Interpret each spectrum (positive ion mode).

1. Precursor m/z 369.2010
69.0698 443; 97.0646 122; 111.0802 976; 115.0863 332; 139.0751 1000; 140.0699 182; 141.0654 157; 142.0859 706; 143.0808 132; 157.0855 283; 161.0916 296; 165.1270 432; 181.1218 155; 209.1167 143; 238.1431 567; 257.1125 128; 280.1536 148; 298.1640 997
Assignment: Composition C18H29N2O6+; not identified further. (p = 0.94). Retention 185 s.
Assigned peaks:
- 69.0698: C5H9+
- 97.0646: C6H9O+
- 111.0802: C7H11O+
- 115.0863: C5H11N2O+
- 139.0751: C8H11O2+
- 140.0699: C7H10NO2+
- 141.0654: C6H9N2O2+
- 142.0859: C7H12NO2+
- 143.0808: C6H11N2O2+
- 157.0855: C8H13O3+
- 161.0916: C6H13N2O3+
- 165.1270: C11H17O+
- 181.1218: C11H17O2+
- 209.1167: C12H17O3+
- 238.1431: C13H20NO3+
- 257.1125: C11H17N2O5+
- 280.1536: C15H22NO4+ (C3H7NO2 lost)
- 298.1640: C15H24NO5+ (C3H5NO lost)

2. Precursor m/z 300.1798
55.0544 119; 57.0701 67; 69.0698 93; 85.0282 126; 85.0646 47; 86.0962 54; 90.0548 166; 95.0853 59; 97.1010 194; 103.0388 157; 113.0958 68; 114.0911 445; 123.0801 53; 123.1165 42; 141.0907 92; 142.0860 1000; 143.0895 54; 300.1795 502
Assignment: Composition C15H26NO5+; not identified further. Likely class: Carboxylic acids and derivatives. (p = 0.99). Retention 189 s.
Assigned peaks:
- 55.0544: C4H7+
- 57.0701: C4H9+
- 69.0698: C5H9+
- 85.0282: C4H5O2+
- 85.0646: C5H9O+
- 86.0962: C5H12N+
- 90.0548: C3H8NO2+
- 95.0853: C7H11+
- 97.1010: C7H13+
- 103.0388: C4H7O3+
- 113.0958: C7H13O+
- 114.0911: C6H12NO+
- 123.0801: C8H11O+
- 123.1165: C9H15+
- 141.0907: C8H13O2+
- 142.0860: C7H12NO2+
- 300.1795: C15H26NO5+ precursor

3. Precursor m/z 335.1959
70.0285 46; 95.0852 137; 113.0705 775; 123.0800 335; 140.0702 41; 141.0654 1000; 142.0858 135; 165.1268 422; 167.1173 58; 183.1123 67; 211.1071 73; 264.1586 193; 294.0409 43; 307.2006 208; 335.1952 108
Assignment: Composition C18H27N2O4+; not identified further. Likely class: Carboxylic acids and derivatives. (p = 0.93). Retention 189 s.
Assigned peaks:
- 70.0285: C3H4NO+
- 95.0852: C7H11+
- 113.0705: C5H9N2O+
- 123.0800: C8H11O+
- 140.0702: C7H10NO2+
- 141.0654: C6H9N2O2+
- 142.0858: C7H12NO2+
- 165.1268: C11H17O+
- 167.1173: C9H15N2O+
- 183.1123: C9H15N2O2+
- 211.1071: C10H15N2O3+
- 264.1586: C15H22NO3+ (C3H5NO lost)
- 307.2006: C17H27N2O3+ (CO lost)
- 335.1952: C18H27N2O4+ precursor

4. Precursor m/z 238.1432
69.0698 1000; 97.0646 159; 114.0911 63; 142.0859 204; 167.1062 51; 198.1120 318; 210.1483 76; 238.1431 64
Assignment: Composition C13H20NO3+; not identified further. (p = 0.99). Retention 189 s.
Assigned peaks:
- 69.0698: C5H9+
- 97.0646: C6H9O+
- 114.0911: C6H12NO+
- 142.0859: C7H12NO2+ (C6H8O lost)
- 167.1062: C10H15O2+ (C3H5NO lost)
- 198.1120: C10H16NO3+ (C3H4 lost)
- 210.1483: C12H20NO2+ (CO lost)
- 238.1431: C13H20NO3+ precursor

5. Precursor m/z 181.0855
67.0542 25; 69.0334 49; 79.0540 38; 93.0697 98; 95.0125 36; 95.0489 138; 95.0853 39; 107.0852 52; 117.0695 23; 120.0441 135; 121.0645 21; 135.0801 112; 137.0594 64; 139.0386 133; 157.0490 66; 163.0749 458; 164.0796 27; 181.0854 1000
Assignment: Composition C10H13O3+; not identified further. (p = 1.00). Retention 190 s.
Assigned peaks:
- 67.0542: C5H7+
- 69.0334: C4H5O+
- 79.0540: C6H7+
- 93.0697: C7H9+ (C3H4O3 lost)
- 95.0125: C5H3O2+ (C5H10O lost)
- 95.0489: C6H7O+ (C4H6O2 lost)
- 95.0853: C7H11+ (C3H2O3 lost)
- 107.0852: C8H11+ (C2H2O3 lost)
- 117.0695: C9H9+ (CH2O2 + H2O lost)
- 121.0645: C8H9O+ (C2H4O2 lost)
- 135.0801: C9H11O+ (CH2O2 lost)
- 137.0594: C8H9O2+ (C2H4O lost)
- 139.0386: C7H7O3+ (C3H6 lost)
- 163.0749: C10H11O2+ (H2O lost)
- 181.0854: C10H13O3+ precursor

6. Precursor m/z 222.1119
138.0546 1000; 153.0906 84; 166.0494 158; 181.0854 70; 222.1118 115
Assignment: Composition C12H16NO3+; not identified further. (p = 1.00). Retention 190 s.
Assigned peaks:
- 138.0546: C7H8NO2+ (C5H8O lost)
- 153.0906: C9H13O2+ (C3H3NO lost)
- 166.0494: C8H8NO3+ (C4H8 lost)
- 181.0854: C10H13O3+ (C2H3N lost)
- 222.1118: C12H16NO3+ precursor

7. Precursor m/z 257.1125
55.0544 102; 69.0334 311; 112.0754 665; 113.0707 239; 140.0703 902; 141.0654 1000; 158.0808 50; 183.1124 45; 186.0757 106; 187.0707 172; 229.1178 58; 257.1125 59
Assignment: Composition C11H17N2O5+; not identified further. (p = 0.98). Retention 191 s.
Assigned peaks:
- 55.0544: C4H7+
- 69.0334: C4H5O+
- 112.0754: C6H10NO+
- 113.0707: C5H9N2O+
- 140.0703: C7H10NO2+
- 141.0654: C6H9N2O2+
- 158.0808: C7H12NO3+ (C4H5NO2 lost)
- 183.1124: C9H15N2O2+ (C2H2O3 lost)
- 186.0757: C8H12NO4+ (C3H5NO lost)
- 187.0707: C7H11N2O4+ (C4H6O lost)
- 229.1178: C10H17N2O4+ (CO lost)
- 257.1125: C11H17N2O5+ precursor

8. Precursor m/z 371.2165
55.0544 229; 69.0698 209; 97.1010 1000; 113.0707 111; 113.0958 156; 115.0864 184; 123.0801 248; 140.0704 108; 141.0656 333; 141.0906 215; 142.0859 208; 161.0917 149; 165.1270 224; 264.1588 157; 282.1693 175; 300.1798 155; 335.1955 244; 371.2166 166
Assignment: Composition C18H31N2O6+; not identified further. This ion alone may not settle the call. (p = 0.90). Retention 191 s.
Assigned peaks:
- 55.0544: C4H7+
- 69.0698: C5H9+
- 97.1010: C7H13+
- 113.0707: C5H9N2O+
- 113.0958: C7H13O+
- 115.0864: C5H11N2O+
- 123.0801: C8H11O+
- 140.0704: C7H10NO2+
- 141.0656: C6H9N2O2+
- 141.0906: C8H13O2+
- 142.0859: C7H12NO2+
- 161.0917: C6H13N2O3+
- 165.1270: C11H17O+
- 264.1588: C15H22NO3+
- 282.1693: C15H24NO4+ (C3H7NO2 lost)
- 300.1798: C15H26NO5+ (C3H5NO lost)
- 335.1955: C18H27N2O4+ (2 H2O lost)
- 371.2166: C18H31N2O6+ precursor

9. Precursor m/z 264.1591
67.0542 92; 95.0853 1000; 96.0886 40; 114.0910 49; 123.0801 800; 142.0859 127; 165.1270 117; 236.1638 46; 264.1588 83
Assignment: Composition C15H22NO3+; not identified further. (p = 0.99). Retention 192 s.
Assigned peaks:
- 67.0542: C5H7+
- 95.0853: C7H11+
- 114.0910: C6H12NO+
- 123.0801: C8H11O+
- 142.0859: C7H12NO2+
- 165.1270: C11H17O+ (C4H5NO2 lost)
- 236.1638: C14H22NO2+ (CO lost)
- 264.1588: C15H22NO3+ precursor

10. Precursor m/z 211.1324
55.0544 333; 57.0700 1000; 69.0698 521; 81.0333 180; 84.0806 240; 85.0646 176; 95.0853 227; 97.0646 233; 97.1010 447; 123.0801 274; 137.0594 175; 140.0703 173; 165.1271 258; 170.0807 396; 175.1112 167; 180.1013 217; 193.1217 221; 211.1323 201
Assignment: Level 4: C12H19O3+. Retention 193 s.
Assigned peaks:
- 55.0544: C4H7+
- 57.0700: C4H9+
- 69.0698: C5H9+
- 81.0333: C5H5O+
- 85.0646: C5H9O+
- 95.0853: C7H11+
- 97.0646: C6H9O+
- 97.1010: C7H13+
- 123.0801: C8H11O+ (C4H8O2 lost)
- 137.0594: C8H9O2+ (C4H10O lost)
- 165.1271: C11H17O+ (CH2O2 lost)
- 175.1112: C12H15O+ (2 H2O lost)
- 193.1217: C12H17O2+ (H2O lost)
- 211.1323: C12H19O3+ precursor

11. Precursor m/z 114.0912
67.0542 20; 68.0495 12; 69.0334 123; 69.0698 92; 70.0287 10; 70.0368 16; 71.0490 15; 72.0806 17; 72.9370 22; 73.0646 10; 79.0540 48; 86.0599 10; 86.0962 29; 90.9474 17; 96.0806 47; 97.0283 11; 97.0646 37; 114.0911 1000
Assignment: Composition C6H12NO+; not identified further. (p = 1.00). Retention 194 s.
Assigned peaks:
- 67.0542: C5H7+ (CH5NO lost)
- 68.0495: C4H6N+ (C2H6O lost)
- 69.0334: C4H5O+ (C2H7N lost)
- 69.0698: C5H9+ (CH3NO lost)
- 70.0287: C3H4NO+ (C3H8 lost)
- 71.0490: C4H7O+ (C2H5N lost)
- 72.0806: C4H10N+ (C2H2O lost)
- 73.0646: C4H9O+ (C2H3N lost)
- 79.0540: C6H7+ (H2O + NH3 lost)
- 86.0599: C4H8NO+ (C2H4 lost)
- 86.0962: C5H12N+ (CO lost)
- 96.0806: C6H10N+ (H2O lost)
- 97.0646: C6H9O+ (NH3 lost)
- 114.0911: C6H12NO+ precursor

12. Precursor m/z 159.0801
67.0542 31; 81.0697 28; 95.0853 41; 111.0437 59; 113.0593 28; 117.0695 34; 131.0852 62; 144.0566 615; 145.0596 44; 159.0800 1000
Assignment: C11H11O+; most likely C11H10O as [M+H]+. No structure assigned. (p = 0.96). Retention 194 s.
Assigned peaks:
- 67.0542: C5H7+ (C6H4O lost)
- 117.0695: C9H9+ (C2H2O lost)
- 131.0852: C10H11+ (CO lost)
- 144.0566: C10H8O+•
- 159.0800: C11H11O+ precursor
Ranked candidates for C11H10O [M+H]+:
- 0.13 2-methoxynaphthalene, COc1ccc2ccccc2c1
- 0.08 1-methoxynaphthalene, COc1cccc2ccccc12
- 0.79 something else

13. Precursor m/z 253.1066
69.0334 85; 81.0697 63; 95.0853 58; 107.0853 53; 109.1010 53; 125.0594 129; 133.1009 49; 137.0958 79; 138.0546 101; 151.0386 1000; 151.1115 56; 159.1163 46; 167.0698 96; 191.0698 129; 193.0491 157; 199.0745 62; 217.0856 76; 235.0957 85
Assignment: C13H17O5+; most likely C13H16O5 as [M+H]+. No structure assigned. (p = 0.93). Retention 196 s.
Assigned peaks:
- 69.0334: C4H5O+
- 81.0697: C6H9+
- 95.0853: C7H11+
- 107.0853: C8H11+
- 109.1010: C8H13+
- 125.0594: C7H9O2+
- 133.1009: C10H13+
- 137.0958: C9H13O+
- 151.0386: C8H7O3+
- 151.1115: C10H15O+
- 167.0698: C9H11O3+ (C4H6O2 lost)
- 191.0698: C11H11O3+ (C2H6O2 lost)
- 193.0491: C10H9O4+ (C3H8O lost)
- 199.0745: C13H11O2+ (3 H2O lost)
- 217.0856: C13H13O3+ (2 H2O lost)
- 235.0957: C13H15O4+ (H2O lost)

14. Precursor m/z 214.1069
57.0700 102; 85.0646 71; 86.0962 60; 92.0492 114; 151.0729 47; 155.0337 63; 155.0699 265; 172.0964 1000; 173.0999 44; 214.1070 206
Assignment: Composition C10H16NO4+; not identified further. (p = 1.00). Retention 197 s.
Assigned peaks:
- 57.0700: C4H9+
- 85.0646: C5H9O+
- 86.0962: C5H12N+
- 92.0492: C6H6N+
- 155.0337: C7H7O4+ (C3H9N lost)
- 155.0699: C8H11O3+ (C2H5NO lost)
- 172.0964: C8H14NO3+ (C2H2O lost)
- 214.1070: C10H16NO4+ precursor

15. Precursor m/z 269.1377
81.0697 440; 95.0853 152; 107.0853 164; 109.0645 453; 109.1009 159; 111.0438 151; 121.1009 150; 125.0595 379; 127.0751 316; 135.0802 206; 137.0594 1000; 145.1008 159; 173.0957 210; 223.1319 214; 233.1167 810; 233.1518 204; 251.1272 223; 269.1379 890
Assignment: Composition C14H21O5+; not identified further. (p = 1.00). Retention 197 s.
Assigned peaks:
- 81.0697: C6H9+
- 95.0853: C7H11+
- 107.0853: C8H11+
- 109.0645: C7H9O+
- 109.1009: C8H13+
- 111.0438: C6H7O2+
- 125.0595: C7H9O2+
- 127.0751: C7H11O2+
- 135.0802: C9H11O+
- 137.0594: C8H9O2+
- 145.1008: C11H13+
- 173.0957: C12H13O+ (C2H8O4 lost)
- 223.1319: C13H19O3+ (CH2O2 lost)
- 233.1167: C14H17O3+ (2 H2O lost)
- 251.1272: C14H19O4+ (H2O lost)
- 269.1379: C14H21O5+ precursor

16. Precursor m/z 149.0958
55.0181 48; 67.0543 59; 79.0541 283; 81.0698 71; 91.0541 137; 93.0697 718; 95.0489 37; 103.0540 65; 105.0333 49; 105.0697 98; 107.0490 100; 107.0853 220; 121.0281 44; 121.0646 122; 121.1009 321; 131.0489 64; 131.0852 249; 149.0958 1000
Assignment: Composition C10H13O+; not identified further. (p = 1.00). Retention 199 s.
Assigned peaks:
- 55.0181: C3H3O+ (C7H10 lost)
- 67.0543: C5H7+ (C5H6O lost)
- 79.0541: C6H7+ (C4H6O lost)
- 81.0698: C6H9+ (C4H4O lost)
- 91.0541: C7H7+ (C3H6O lost)
- 93.0697: C7H9+ (C3H4O lost)
- 95.0489: C6H7O+ (C4H6 lost)
- 103.0540: C8H7+ (C2H6O lost)
- 105.0333: C7H5O+ (C3H8 lost)
- 105.0697: C8H9+ (C2H4O lost)
- 107.0490: C7H7O+ (C3H6 lost)
- 107.0853: C8H11+ (C2H2O lost)
- 121.0646: C8H9O+ (C2H4 lost)
- 131.0852: C10H11+ (H2O lost)
- 149.0958: C10H13O+ precursor

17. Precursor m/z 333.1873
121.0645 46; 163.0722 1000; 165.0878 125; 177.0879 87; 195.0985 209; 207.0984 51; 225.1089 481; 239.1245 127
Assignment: C12H25N6O5+; most likely C12H24N6O5 as [M+H]+. No structure assigned. (p = 0.98). Retention 200 s.
Assigned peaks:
- 121.0645: C8H9O+
- 163.0722: C6H7N6+
- 165.0878: C6H9N6+
- 177.0879: C7H9N6+
- 239.1245: C9H15N6O2+ (C3H10O3 lost)
Ranked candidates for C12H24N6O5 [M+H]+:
- 0.47 COCN(COC)c1nc(NCO)nc(N(COC)COC)n1
- 0.30 COCNc1nc(N(CO)COC)nc(N(COC)COC)n1
- 0.23 something else

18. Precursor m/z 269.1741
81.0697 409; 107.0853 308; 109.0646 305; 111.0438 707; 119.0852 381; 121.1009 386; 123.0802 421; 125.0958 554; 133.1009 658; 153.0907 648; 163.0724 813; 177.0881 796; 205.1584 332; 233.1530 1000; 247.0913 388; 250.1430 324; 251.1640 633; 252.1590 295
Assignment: C15H25O4+; most likely C15H24O4 as [M+H]+. No structure assigned. (p = 0.94). Retention 202 s.
Assigned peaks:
- 81.0697: C6H9+
- 107.0853: C8H11+
- 109.0646: C7H9O+
- 111.0438: C6H7O2+
- 119.0852: C9H11+
- 123.0802: C8H11O+
- 125.0958: C8H13O+
- 133.1009: C10H13+
- 153.0907: C9H13O2+
- 205.1584: C14H21O+ (CH2O2 + H2O lost)
- 233.1530: C15H21O2+ (2 H2O lost)
- 251.1640: C15H23O3+ (H2O lost)

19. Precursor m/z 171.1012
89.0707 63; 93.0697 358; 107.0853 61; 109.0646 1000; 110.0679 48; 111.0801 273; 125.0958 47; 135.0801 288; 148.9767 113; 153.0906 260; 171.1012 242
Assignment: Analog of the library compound (CC=CC(CC(=O)O)CC(=O)O); mass difference -1.9793, +CH2 -O. That gives C9H14O3 ([M+H]+). Treat the relationship as a lead only. Retention 203 s.
Assigned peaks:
- 93.0697: C7H9+ (C2H6O3 lost)
- 107.0853: C8H11+ (CH2O2 + H2O lost)
- 109.0646: C7H9O+ (C2H6O2 lost)
- 111.0801: C7H11O+ (C2H4O2 lost)
- 125.0958: C8H13O+ (CH2O2 lost)
- 135.0801: C9H11O+ (2 H2O lost)
- 153.0906: C9H13O2+ (H2O lost)
- 171.1012: C9H15O3+ precursor

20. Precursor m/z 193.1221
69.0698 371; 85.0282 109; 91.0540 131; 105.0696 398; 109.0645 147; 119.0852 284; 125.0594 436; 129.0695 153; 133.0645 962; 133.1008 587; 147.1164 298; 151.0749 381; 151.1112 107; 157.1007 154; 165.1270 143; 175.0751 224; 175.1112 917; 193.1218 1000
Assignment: Composition C12H17O2+; not identified further. (p = 1.00). Retention 203 s.
Assigned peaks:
- 69.0698: C5H9+
- 85.0282: C4H5O2+
- 91.0540: C7H7+
- 105.0696: C8H9+ (C4H8O2 lost)
- 109.0645: C7H9O+ (C5H8O lost)
- 119.0852: C9H11+ (C3H6O2 lost)
- 125.0594: C7H9O2+ (C5H8 lost)
- 129.0695: C10H9+ (C2H8O2 lost)
- 133.0645: C9H9O+ (C3H8O lost)
- 133.1008: C10H13+ (C2H4O2 lost)
- 147.1164: C11H15+ (CH2O2 lost)
- 151.0749: C9H11O2+ (C3H6 lost)
- 151.1112: C10H15O+ (C2H2O lost)
- 157.1007: C12H13+ (2 H2O lost)
- 165.1270: C11H17O+ (CO lost)
- 175.1112: C12H15O+ (H2O lost)
- 193.1218: C12H17O2+ precursor

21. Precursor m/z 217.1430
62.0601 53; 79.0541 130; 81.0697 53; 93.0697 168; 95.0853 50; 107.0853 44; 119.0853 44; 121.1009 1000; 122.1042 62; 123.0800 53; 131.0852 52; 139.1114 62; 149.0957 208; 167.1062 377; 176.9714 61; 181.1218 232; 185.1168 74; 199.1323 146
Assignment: C11H21O4+; most likely C11H20O4 as [M+H]+. No structure assigned. (p = 0.96). Retention 204 s.
Assigned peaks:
- 79.0541: C6H7+
- 81.0697: C6H9+
- 93.0697: C7H9+
- 95.0853: C7H11+
- 107.0853: C8H11+
- 119.0853: C9H11+ (C2H10O4 lost)
- 123.0800: C8H11O+ (C3H10O3 lost)
- 131.0852: C10H11+ (CH10O4 lost)
- 139.1114: C9H15O+ (C2H6O3 lost)
- 149.0957: C10H13O+ (CH8O3 lost)
- 167.1062: C10H15O2+ (CH6O2 lost)
- 181.1218: C11H17O2+ (2 H2O lost)
- 185.1168: C10H17O3+ (CH4O lost)
- 199.1323: C11H19O3+ (H2O lost)

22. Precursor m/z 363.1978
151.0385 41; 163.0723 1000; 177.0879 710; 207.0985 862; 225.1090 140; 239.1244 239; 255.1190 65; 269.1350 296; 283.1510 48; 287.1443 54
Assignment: C13H27N6O6+; most likely C13H26N6O6 as [M+H]+. No structure assigned. Likely class: Organonitrogen compounds. (p = 0.93). Retention 205 s.
Assigned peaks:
- 151.0385: C8H7O3+
- 163.0723: C6H7N6+
- 177.0879: C7H9N6+
- 269.1350: C10H17N6O3+ (C3H10O3 lost)
- 283.1510: C11H19N6O3+ (C2H8O3 lost)
Ranked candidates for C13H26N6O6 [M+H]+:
- 0.46 COCN(CO)c1nc(N(CO)COC)nc(N(COC)COC)n1
- 0.23 COCN(COC)c1nc(N(CO)CO)nc(N(COC)COC)n1
- 0.31 something else

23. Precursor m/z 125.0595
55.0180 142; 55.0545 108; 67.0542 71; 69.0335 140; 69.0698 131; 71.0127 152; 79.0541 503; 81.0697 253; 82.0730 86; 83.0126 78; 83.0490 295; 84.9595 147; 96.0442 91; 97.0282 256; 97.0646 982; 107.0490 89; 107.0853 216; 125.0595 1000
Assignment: Composition C7H9O2+; not identified further. (p = 1.00). Retention 205 s.
Assigned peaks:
- 55.0180: C3H3O+ (C4H6O lost)
- 55.0545: C4H7+ (C3H2O2 lost)
- 67.0542: C5H7+ (C2H2O2 lost)
- 69.0335: C4H5O+ (C3H4O lost)
- 69.0698: C5H9+ (C2O2 lost)
- 71.0127: C3H3O2+ (C4H6 lost)
- 79.0541: C6H7+ (CH2O2 lost)
- 81.0697: C6H9+ (CO2 lost)
- 83.0126: C4H3O2+ (C3H6 lost)
- 83.0490: C5H7O+ (C2H2O lost)
- 97.0282: C5H5O2+ (C2H4 lost)
- 97.0646: C6H9O+ (CO lost)
- 107.0490: C7H7O+ (H2O lost)
- 125.0595: C7H9O2+ precursor

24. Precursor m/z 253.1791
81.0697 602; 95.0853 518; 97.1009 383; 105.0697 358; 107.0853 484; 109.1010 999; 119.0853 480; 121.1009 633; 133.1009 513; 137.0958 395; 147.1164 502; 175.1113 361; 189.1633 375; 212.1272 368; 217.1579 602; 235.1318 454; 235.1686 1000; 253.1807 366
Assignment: C15H25O3+; most likely C15H24O3 as [M+H]+. No structure assigned. (p = 0.92). Retention 205 s.
Assigned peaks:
- 81.0697: C6H9+
- 95.0853: C7H11+
- 97.1009: C7H13+
- 105.0697: C8H9+
- 107.0853: C8H11+
- 109.1010: C8H13+
- 119.0853: C9H11+
- 133.1009: C10H13+
- 137.0958: C9H13O+
- 147.1164: C11H15+
- 175.1113: C12H15O+ (C3H10O2 lost)
- 189.1633: C14H21+ (CH2O2 + H2O lost)
- 217.1579: C15H21O+ (2 H2O lost)
- 235.1686: C15H23O2+ (H2O lost)
- 253.1807: C15H25O3+ precursor

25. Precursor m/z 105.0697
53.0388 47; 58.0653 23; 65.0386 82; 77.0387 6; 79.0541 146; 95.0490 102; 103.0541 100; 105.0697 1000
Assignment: Composition C8H9+; not identified further. (p = 0.97). Retention 206 s.
Assigned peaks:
- 53.0388: C4H5+ (C4H4 lost)
- 65.0386: C5H5+ (C3H4 lost)
- 77.0387: C6H5+ (C2H4 lost)
- 79.0541: C6H7+ (C2H2 lost)
- 105.0697: C8H9+ precursor
Ranked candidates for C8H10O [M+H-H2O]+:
- 0.15 2-Phenylethanol, OCCc1ccccc1
- 0.07 1-Phenylethanol, CC(O)c1ccccc1
- 0.06 4-Ethylphenol, CCc1ccc(O)cc1
- 0.72 something else

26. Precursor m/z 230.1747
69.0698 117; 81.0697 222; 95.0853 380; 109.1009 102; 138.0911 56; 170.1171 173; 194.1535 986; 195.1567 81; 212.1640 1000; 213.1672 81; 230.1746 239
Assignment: C12H24NO3+; most likely C12H23NO3 as [M+H]+. No structure assigned. (p = 0.91). Retention 207 s.
Assigned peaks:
- 69.0698: C5H9+
- 81.0697: C6H9+
- 95.0853: C7H11+
- 109.1009: C8H13+
- 170.1171: C9H16NO2+ (C3H8O lost)
- 194.1535: C12H20NO+ (2 H2O lost)
- 212.1640: C12H22NO2+ (H2O lost)
- 230.1746: C12H24NO3+ precursor

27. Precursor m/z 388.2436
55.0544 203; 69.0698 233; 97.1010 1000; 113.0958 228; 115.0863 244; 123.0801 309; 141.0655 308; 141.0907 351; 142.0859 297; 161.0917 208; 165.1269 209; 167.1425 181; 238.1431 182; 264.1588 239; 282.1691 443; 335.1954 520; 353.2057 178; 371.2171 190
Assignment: C18H34N3O6+; most likely C18H30N2O6 as [M+NH4]+. No structure assigned. (p = 0.80). Retention 207 s.
Assigned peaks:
- 55.0544: C4H7+
- 69.0698: C5H9+
- 97.1010: C7H13+
- 113.0958: C7H13O+
- 115.0863: C5H11N2O+
- 123.0801: C8H11O+
- 141.0655: C6H9N2O2+
- 141.0907: C8H13O2+
- 142.0859: C7H12NO2+
- 161.0917: C6H13N2O3+
- 165.1269: C11H17O+
- 167.1425: C11H19O+
- 238.1431: C13H20NO3+
- 264.1588: C15H22NO3+
- 282.1691: C15H24NO4+
- 335.1954: C18H27N2O4+ (2 H2O + NH3 lost)
- 353.2057: C18H29N2O5+ (H2O + NH3 lost)
- 371.2171: C18H31N2O6+ (NH3 lost)

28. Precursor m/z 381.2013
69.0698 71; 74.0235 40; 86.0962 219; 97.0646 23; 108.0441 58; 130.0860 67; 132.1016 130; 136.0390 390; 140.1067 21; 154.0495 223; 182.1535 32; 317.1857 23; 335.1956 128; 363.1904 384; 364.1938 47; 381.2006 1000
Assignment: C19H29N2O6+ fits the precursor and fragments; [M+H]+ of C19H28N2O6. Structure not assigned. Retention 209 s.
Assigned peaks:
- 69.0698: C5H9+
- 74.0235: C2H4NO2+
- 86.0962: C5H12N+
- 97.0646: C6H9O+
- 108.0441: C6H6NO+
- 130.0860: C6H12NO2+
- 132.1016: C6H14NO2+
- 136.0390: C7H6NO2+
- 140.1067: C8H14NO+
- 154.0495: C7H8NO3+
- 182.1535: C11H20NO+
- 317.1857: C18H25N2O3+ (CH2O2 + H2O lost)
- 335.1956: C18H27N2O4+ (CH2O2 lost)
- 363.1904: C19H27N2O5+ (H2O lost)
- 381.2006: C19H29N2O6+ precursor

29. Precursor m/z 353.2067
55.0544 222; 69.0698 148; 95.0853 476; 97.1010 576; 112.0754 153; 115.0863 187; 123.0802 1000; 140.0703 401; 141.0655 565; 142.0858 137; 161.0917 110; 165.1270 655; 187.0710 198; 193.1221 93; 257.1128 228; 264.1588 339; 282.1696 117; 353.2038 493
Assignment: Composition C18H29N2O5+; not identified further. (p = 0.93). Retention 209 s.
Assigned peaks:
- 55.0544: C4H7+
- 69.0698: C5H9+
- 95.0853: C7H11+
- 97.1010: C7H13+
- 112.0754: C6H10NO+
- 115.0863: C5H11N2O+
- 123.0802: C8H11O+
- 140.0703: C7H10NO2+
- 141.0655: C6H9N2O2+
- 142.0858: C7H12NO2+
- 161.0917: C6H13N2O3+
- 165.1270: C11H17O+
- 187.0710: C7H11N2O4+
- 193.1221: C12H17O2+
- 257.1128: C11H17N2O5+ (C7H12 lost)
- 264.1588: C15H22NO3+ (C3H7NO2 lost)
- 282.1696: C15H24NO4+ (C3H5NO lost)
- 353.2038: C18H29N2O5+ precursor

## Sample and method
Organism: Alternaria
MS platform: Q Exactive
Extract: ethyl acetate
Time: 3 weeks
Method: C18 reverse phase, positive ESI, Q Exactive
Material: fungal culture extract
Data set: Chemical and Genetic Fungal Diversity
